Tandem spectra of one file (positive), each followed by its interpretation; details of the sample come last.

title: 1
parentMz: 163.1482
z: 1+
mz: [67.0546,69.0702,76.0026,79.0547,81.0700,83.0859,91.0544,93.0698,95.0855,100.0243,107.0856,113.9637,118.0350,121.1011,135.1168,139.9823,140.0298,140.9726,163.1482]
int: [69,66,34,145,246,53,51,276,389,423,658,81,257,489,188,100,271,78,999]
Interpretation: Composition C12H19+; not identified further. Retention 4.9 min.
Assigned peaks: m/z 67.0546 C5H7+ (C7H12 lost); m/z 69.0702 C5H9+ (C7H10 lost); m/z 79.0547 C6H7+ (C6H12 lost); m/z 81.0700 C6H9+ (C6H10 lost); m/z 83.0859 C6H11+ (C6H8 lost); m/z 91.0544 C7H7+ (C5H12 lost); m/z 93.0698 C7H9+ (C5H10 lost); m/z 95.0855 C7H11+ (C5H8 lost); m/z 107.0856 C8H11+ (C4H8 lost); m/z 121.1011 C9H13+ (C3H6 lost); m/z 135.1168 C10H15+ (C2H4 lost); m/z 163.1482 C12H19+ (precursor)

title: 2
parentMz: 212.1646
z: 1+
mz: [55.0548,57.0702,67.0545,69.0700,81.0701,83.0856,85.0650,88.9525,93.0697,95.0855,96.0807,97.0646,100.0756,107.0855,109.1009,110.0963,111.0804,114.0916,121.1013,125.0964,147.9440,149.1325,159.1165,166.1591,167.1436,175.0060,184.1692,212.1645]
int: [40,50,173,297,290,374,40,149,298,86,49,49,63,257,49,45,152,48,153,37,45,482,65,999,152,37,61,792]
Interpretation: Composition C12H22NO2+; not identified further. Retention 3.9 min.
Assigned peaks: m/z 55.0548 C4H7+ (C8H15NO2 lost); m/z 57.0702 C4H9+ (C8H13NO2 lost); m/z 67.0545 C5H7+ (C7H15NO2 lost); m/z 69.0700 C5H9+ (C7H13NO2 lost); m/z 81.0701 C6H9+ (C6H13NO2 lost); m/z 83.0856 C6H11+ (C6H11NO2 lost); m/z 85.0650 C5H9O+ (C7H13NO lost); m/z 93.0697 C7H9+ (C5H13NO2 lost); m/z 95.0855 C7H11+ (C5H11NO2 lost); m/z 96.0807 C6H10N+ (C6H12O2 lost); m/z 97.0646 C6H9O+ (C6H13NO lost); m/z 100.0756 C5H10NO+ (C7H12O lost); m/z 107.0855 C8H11+ (C4H11NO2 lost); m/z 109.1009 C8H13+ (C4H9NO2 lost); m/z 110.0963 C7H12N+ (C5H10O2 lost); m/z 111.0804 C7H11O+ (C5H11NO lost); m/z 114.0916 C6H12NO+ (C6H10O lost); m/z 121.1013 C9H13+ (C3H9NO2 lost); m/z 149.1325 C11H17+ (CH5NO2 lost); m/z 159.1165 C12H15+ (2 H2O + NH3 lost); m/z 166.1591 C11H20N+ (CH2O2 lost); m/z 167.1436 C11H19O+ (CH3NO lost); m/z 184.1692 C11H22NO+ (CO lost); m/z 212.1645 C12H22NO2+ (precursor)

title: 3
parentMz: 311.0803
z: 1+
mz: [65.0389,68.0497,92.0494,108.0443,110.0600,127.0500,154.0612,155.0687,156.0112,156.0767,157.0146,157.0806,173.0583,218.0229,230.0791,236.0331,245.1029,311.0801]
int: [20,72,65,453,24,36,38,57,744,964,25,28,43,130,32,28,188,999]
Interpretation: [M+H]+ of Sulfadimethoxine (C12H14N4O4S); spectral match. COc1cc(NS(=O)(=O)c2ccc(N)cc2)nc(OC)n1 Alternative with the same formula: Sulfadoxine (COc1ncnc(NS(=O)(=O)c2ccc(N)cc2)c1OC). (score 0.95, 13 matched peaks). Retention 3.6 min.
Assigned peaks: m/z 65.0389 C5H5+; m/z 92.0494 C6H6N+; m/z 108.0443 C6H6NO+; m/z 110.0600 C6H8NO+; m/z 127.0500 C5H7N2O2+ (C7H8N2O2S lost); m/z 154.0612 C6H8N3O2+ (C6H7NO2S lost); m/z 156.0112 C6H6NO2S+ (C6H9N3O2 lost); m/z 156.0767 C6H10N3O2+ (C6H5NO2S lost); m/z 218.0229 C6H8N3O4S+ (C6H7N lost); m/z 245.1029 C12H13N4O2+ (H2O2S lost); m/z 311.0801 C12H15N4O4S+ (precursor)

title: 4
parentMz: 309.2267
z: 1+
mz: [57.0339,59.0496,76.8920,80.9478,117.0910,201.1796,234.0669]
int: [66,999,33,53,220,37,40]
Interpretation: Ion C15H33O6+, likely [M+H]+ of C15H32O6; structure open. Class: Organooxygen compounds. Retention 3.4 min.
Assigned peaks: m/z 57.0339 C3H5O+; m/z 59.0496 C3H7O+; m/z 117.0910 C6H13O2+ (C9H20O4 lost)
Ranked candidates for C15H32O6 [M+H]+: PPG (5), CC(O)COC(C)COC(C)COC(C)COC(C)CO 28%; CC(O)COCC(C)OC(C)COCC(C)OC(C)CO 8%; CC(O)COC(C)COCC(C)OCC(C)OCC(C)O 4%; OCCCOCCCOCCCOCCCOCCCO 3%; not listed 57%

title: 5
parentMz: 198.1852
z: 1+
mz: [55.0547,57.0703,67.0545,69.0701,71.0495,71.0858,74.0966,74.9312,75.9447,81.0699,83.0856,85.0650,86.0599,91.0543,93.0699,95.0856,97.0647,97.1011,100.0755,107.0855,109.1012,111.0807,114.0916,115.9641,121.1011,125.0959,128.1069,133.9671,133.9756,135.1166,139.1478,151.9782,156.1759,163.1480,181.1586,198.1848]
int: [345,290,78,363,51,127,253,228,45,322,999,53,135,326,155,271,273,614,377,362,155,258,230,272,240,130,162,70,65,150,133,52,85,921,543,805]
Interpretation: Composition C12H24NO+; not identified further. Class: Fatty Acyls. Retention 4.3 min.
Assigned peaks: m/z 55.0547 C4H7+ (C8H17NO lost); m/z 57.0703 C4H9+ (C8H15NO lost); m/z 67.0545 C5H7+ (C7H17NO lost); m/z 69.0701 C5H9+ (C7H15NO lost); m/z 71.0495 C4H7O+ (C8H17N lost); m/z 71.0858 C5H11+ (C7H13NO lost); m/z 74.0966 C4H12N+ (C8H12O lost); m/z 81.0699 C6H9+ (C6H15NO lost); m/z 83.0856 C6H11+ (C6H13NO lost); m/z 85.0650 C5H9O+ (C7H15N lost); m/z 86.0599 C4H8NO+ (C8H16 lost); m/z 91.0543 C7H7+ (C5H17NO lost); m/z 93.0699 C7H9+ (C5H15NO lost); m/z 95.0856 C7H11+ (C5H13NO lost); m/z 97.0647 C6H9O+ (C6H15N lost); m/z 97.1011 C7H13+ (C5H11NO lost); m/z 100.0755 C5H10NO+ (C7H14 lost); m/z 107.0855 C8H11+ (C4H13NO lost); m/z 109.1012 C8H13+ (C4H11NO lost); m/z 111.0807 C7H11O+ (C5H13N lost); m/z 114.0916 C6H12NO+ (C6H12 lost); m/z 121.1011 C9H13+ (C3H11NO lost); m/z 125.0959 C8H13O+ (C4H11N lost); m/z 128.1069 C7H14NO+ (C5H10 lost); m/z 135.1166 C10H15+ (C2H9NO lost); m/z 139.1478 C10H19+ (C2H5NO lost); m/z 163.1480 C12H19+ (H2O + NH3 lost); m/z 181.1586 C12H21O+ (NH3 lost); m/z 198.1848 C12H24NO+ (precursor)
Ranked candidates for C12H25NO2 [M+H-H2O]+: 3-hydroxydodecanamide, CCCCCCCCCC(O)CC(N)=O 7%; CCCCCCC(O)CCCCC(N)=O (in silico) 3%; not listed 90%

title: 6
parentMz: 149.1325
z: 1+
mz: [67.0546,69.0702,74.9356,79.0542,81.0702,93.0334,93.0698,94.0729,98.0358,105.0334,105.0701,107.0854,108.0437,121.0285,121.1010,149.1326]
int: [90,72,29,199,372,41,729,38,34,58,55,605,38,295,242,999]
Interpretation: Composition C11H17+; not identified further. Retention 4.5 min.
Assigned peaks: m/z 67.0546 C5H7+ (C6H10 lost); m/z 69.0702 C5H9+ (C6H8 lost); m/z 79.0542 C6H7+ (C5H10 lost); m/z 81.0702 C6H9+ (C5H8 lost); m/z 93.0698 C7H9+ (C4H8 lost); m/z 105.0701 C8H9+ (C3H8 lost); m/z 107.0854 C8H11+ (C3H6 lost); m/z 121.1010 C9H13+ (C2H4 lost); m/z 149.1326 C11H17+ (precursor)

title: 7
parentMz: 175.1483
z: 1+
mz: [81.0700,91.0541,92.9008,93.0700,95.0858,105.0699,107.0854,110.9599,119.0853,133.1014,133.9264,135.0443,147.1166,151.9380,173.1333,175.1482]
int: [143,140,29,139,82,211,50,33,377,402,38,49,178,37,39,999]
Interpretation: Composition C13H19+; not identified further. Retention 4.7 min.
Assigned peaks: m/z 81.0700 C6H9+ (C7H10 lost); m/z 91.0541 C7H7+ (C6H12 lost); m/z 93.0700 C7H9+ (C6H10 lost); m/z 95.0858 C7H11+ (C6H8 lost); m/z 105.0699 C8H9+ (C5H10 lost); m/z 107.0854 C8H11+ (C5H8 lost); m/z 119.0853 C9H11+ (C4H8 lost); m/z 133.1014 C10H13+ (C3H6 lost); m/z 147.1166 C11H15+ (C2H4 lost); m/z 175.1482 C13H19+ (precursor)
Ranked candidates for C13H20O [M+H-H2O]+: 2,5,5-trimethyl-1,3,6,7-tetrahydronaphthalen-2-ol, CC1(O)CC=C2C(=CCCC2(C)C)C1 12%; CC1=CC2=CC(O)CC(C)(C)C2CC1 (in silico) 3%; not listed 85%

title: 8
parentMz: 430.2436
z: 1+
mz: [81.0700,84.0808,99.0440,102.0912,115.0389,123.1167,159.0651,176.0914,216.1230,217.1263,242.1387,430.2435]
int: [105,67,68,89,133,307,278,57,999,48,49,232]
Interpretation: Composition C21H36NO8+; not identified further. Retention 3.1 min.
Assigned peaks: m/z 81.0700 C6H9+; m/z 84.0808 C5H10N+; m/z 99.0440 C5H7O2+; m/z 102.0912 C5H12NO+; m/z 115.0389 C5H7O3+; m/z 123.1167 C9H15+; m/z 159.0651 C7H11O4+; m/z 176.0914 C7H14NO4+; m/z 216.1230 C10H18NO4+; m/z 242.1387 C12H20NO4+ (C9H16O4 lost); m/z 430.2435 C21H36NO8+ (precursor)

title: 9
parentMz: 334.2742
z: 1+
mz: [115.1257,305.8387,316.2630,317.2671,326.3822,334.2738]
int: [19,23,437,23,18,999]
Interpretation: Composition C21H36NO2+; not identified further. Retention 5.1 min.
Assigned peaks: m/z 316.2630 C21H34NO+ (H2O lost); m/z 334.2738 C21H36NO2+ (precursor)
Ranked candidates for C21H35NO2 [M+H]+: Preubetain H, CC(O)CCCCCCCC1CC(O)C(Cc2ccccc2)N1C 6%; CC(O)C1CCC2C3CCC4N(C)C(=O)CCC4(C)C3CCC12C 4%; Preubetain K, CCCC(O)CCCCCC1CC(O)C(Cc2ccccc2)N1C 4%; 5-(4-butylpiperidin-1-yl)-1-(2-methoxyphenyl)pentan-1-ol, CCCCC1CCN(CCCCC(O)c2ccccc2OC)CC1 3%; not listed 83%

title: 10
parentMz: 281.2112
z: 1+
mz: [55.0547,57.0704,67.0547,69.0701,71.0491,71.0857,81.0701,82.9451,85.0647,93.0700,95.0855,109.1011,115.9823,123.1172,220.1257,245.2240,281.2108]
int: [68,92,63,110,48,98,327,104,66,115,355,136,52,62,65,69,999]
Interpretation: Composition C17H29O3+; not identified further. Retention 5.4 min.
Assigned peaks: m/z 55.0547 C4H7+; m/z 57.0704 C4H9+; m/z 67.0547 C5H7+; m/z 69.0701 C5H9+; m/z 71.0491 C4H7O+; m/z 71.0857 C5H11+; m/z 81.0701 C6H9+; m/z 85.0647 C5H9O+ (C12H20O2 lost); m/z 93.0700 C7H9+ (C10H20O3 lost); m/z 95.0855 C7H11+ (C10H18O3 lost); m/z 109.1011 C8H13+ (C9H16O3 lost); m/z 123.1172 C9H15+ (C8H14O3 lost); m/z 281.2108 C17H29O3+ (precursor)

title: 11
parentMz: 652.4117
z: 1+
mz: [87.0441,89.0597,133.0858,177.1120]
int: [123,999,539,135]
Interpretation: C28H58O15, [M+NH4]+: HO-PEG14-OH or an isomer (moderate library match). OCCOCCOCCOCCOCCOCCOCCOCCOCCOCCOCCOCCOCCOCCO. Retention 3.1 min.
Assigned peaks: m/z 87.0441 C4H7O2+; m/z 89.0597 C4H9O2+; m/z 133.0858 C6H13O3+; m/z 177.1120 C8H17O4+

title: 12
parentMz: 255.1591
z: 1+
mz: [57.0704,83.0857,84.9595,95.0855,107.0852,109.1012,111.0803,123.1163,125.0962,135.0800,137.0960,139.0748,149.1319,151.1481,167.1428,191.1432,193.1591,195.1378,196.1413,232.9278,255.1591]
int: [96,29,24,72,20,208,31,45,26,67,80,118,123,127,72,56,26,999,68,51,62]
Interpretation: Ion C14H23O4+, likely [M+H]+ of C14H22O4; structure open. Retention 4.8 min.
Assigned peaks: m/z 57.0704 C4H9+ (C10H14O4 lost); m/z 95.0855 C7H11+ (C7H12O4 lost); m/z 109.1012 C8H13+ (C6H10O4 lost); m/z 123.1163 C9H15+ (C5H8O4 lost); m/z 135.0800 C9H11O+ (C5H12O3 lost); m/z 137.0960 C9H13O+ (C5H10O3 lost); m/z 139.0748 C8H11O2+ (C6H12O2 lost); m/z 149.1319 C11H17+ (C3H6O4 lost); m/z 151.1481 C11H19+ (C3H4O4 lost); m/z 167.1428 C11H19O+ (C3H4O3 lost); m/z 191.1432 C13H19O+ (CH2O2 + H2O lost); m/z 195.1378 C12H19O2+ (C2H4O2 lost); m/z 255.1591 C14H23O4+ (precursor)

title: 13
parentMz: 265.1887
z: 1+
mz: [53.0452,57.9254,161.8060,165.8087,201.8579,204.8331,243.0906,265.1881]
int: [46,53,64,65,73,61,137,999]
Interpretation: No confident match or formula. Retention 3.8 min.

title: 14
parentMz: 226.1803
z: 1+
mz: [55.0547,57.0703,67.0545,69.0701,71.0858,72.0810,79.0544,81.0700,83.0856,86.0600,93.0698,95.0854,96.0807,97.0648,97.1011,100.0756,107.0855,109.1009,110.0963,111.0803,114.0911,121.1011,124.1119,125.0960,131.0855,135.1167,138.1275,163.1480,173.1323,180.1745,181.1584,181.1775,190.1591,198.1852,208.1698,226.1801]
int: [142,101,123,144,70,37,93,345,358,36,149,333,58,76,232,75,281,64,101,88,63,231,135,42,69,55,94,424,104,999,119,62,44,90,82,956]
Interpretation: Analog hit: FA 13:1;O2 | [M+H-H2O]+ | delta -0.9840 | +HN -O. Ion formula C13H24NO2+. Most simply O replaced by NH (such as acid to amide), position undetermined. The formula is firmer than the structure. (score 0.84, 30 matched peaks). Retention 4.3 min.
Assigned peaks: m/z 55.0547 C4H7+ (C9H17NO2 lost); m/z 57.0703 C4H9+ (C9H15NO2 lost); m/z 67.0545 C5H7+ (C8H17NO2 lost); m/z 69.0701 C5H9+ (C8H15NO2 lost); m/z 71.0858 C5H11+ (C8H13NO2 lost); m/z 72.0810 C4H10N+ (C9H14O2 lost); m/z 79.0544 C6H7+ (C7H17NO2 lost); m/z 81.0700 C6H9+ (C7H15NO2 lost); m/z 83.0856 C6H11+ (C7H13NO2 lost); m/z 93.0698 C7H9+ (C6H15NO2 lost); m/z 95.0854 C7H11+ (C6H13NO2 lost); m/z 96.0807 C6H10N+ (C7H14O2 lost); m/z 97.0648 C6H9O+ (C7H15NO lost); m/z 97.1011 C7H13+ (C6H11NO2 lost); m/z 100.0756 C5H10NO+ (C8H14O lost); m/z 107.0855 C8H11+ (C5H13NO2 lost); m/z 109.1009 C8H13+ (C5H11NO2 lost); m/z 110.0963 C7H12N+ (C6H12O2 lost); m/z 111.0803 C7H11O+ (C6H13NO lost); m/z 114.0911 C6H12NO+ (C7H12O lost); m/z 121.1011 C9H13+ (C4H11NO2 lost); m/z 124.1119 C8H14N+ (C5H10O2 lost); m/z 125.0960 C8H13O+ (C5H11NO lost); m/z 135.1167 C10H15+ (C3H9NO2 lost); m/z 138.1275 C9H16N+ (C4H8O2 lost); m/z 163.1480 C12H19+ (CH5NO2 lost); m/z 180.1745 C12H22N+ (CH2O2 lost); m/z 181.1584 C12H21O+ (CH3NO lost); m/z 226.1801 C13H24NO2+ (precursor)

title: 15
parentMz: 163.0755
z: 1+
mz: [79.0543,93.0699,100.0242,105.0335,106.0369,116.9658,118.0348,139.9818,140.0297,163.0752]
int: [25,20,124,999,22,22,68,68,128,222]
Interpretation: Composition C10H11O2+; not identified further. Retention 4.2 min.
Assigned peaks: m/z 105.0335 C7H5O+ (C3H6O lost); m/z 163.0752 C10H11O2+ (precursor)
Ranked candidates: 3-hydroxypropyl benzoate, O=C(OCCCO)c1ccccc1 as [M+H-H2O]+ 5%; Benzoylacetone, CC(=O)CC(=O)c1ccccc1 as [M+H]+ 5%; Allyl benzoate, C=CCOC(=O)c1ccccc1 as [M+H]+ 4%; not listed 86%

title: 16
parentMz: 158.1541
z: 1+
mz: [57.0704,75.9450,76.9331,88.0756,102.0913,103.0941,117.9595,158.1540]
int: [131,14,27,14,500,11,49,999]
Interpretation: Ion C9H20NO+, likely [M+H]+ of C9H19NO; structure open. Retention 4.6 min.
Assigned peaks: m/z 57.0704 C4H9+ (C5H11NO lost); m/z 102.0913 C5H12NO+ (C4H8 lost); m/z 158.1540 C9H20NO+ (precursor)

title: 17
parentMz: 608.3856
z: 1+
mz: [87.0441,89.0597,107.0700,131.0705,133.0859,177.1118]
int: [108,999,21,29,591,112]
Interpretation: Formula C26H54O14, ion [M+NH4]+. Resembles HO-PEG13-OH (OCCOCCOCCOCCOCCOCCOCCOCCOCCOCCOCCOCCOCCO) but not peak for peak; possibly an isomer. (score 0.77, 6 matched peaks). Retention 3.0 min.
Assigned peaks: m/z 87.0441 C4H7O2+; m/z 89.0597 C4H9O2+; m/z 133.0859 C6H13O3+; m/z 177.1118 C8H17O4+

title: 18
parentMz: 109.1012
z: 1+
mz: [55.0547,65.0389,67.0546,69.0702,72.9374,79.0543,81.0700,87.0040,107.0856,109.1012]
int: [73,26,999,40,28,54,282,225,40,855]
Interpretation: Composition C8H13+; not identified further. Retention 3.2 min.
Assigned peaks: m/z 55.0547 C4H7+ (C4H6 lost); m/z 67.0546 C5H7+ (C3H6 lost); m/z 69.0702 C5H9+ (C3H4 lost); m/z 79.0543 C6H7+ (C2H6 lost); m/z 81.0700 C6H9+ (C2H4 lost); m/z 109.1012 C8H13+ (precursor)

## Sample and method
Acquired on: Q Exactive
Method: C18 positive mode Q Exactive
Run type: blank
Study: ONR Primary - Human-Plasma
MassIVE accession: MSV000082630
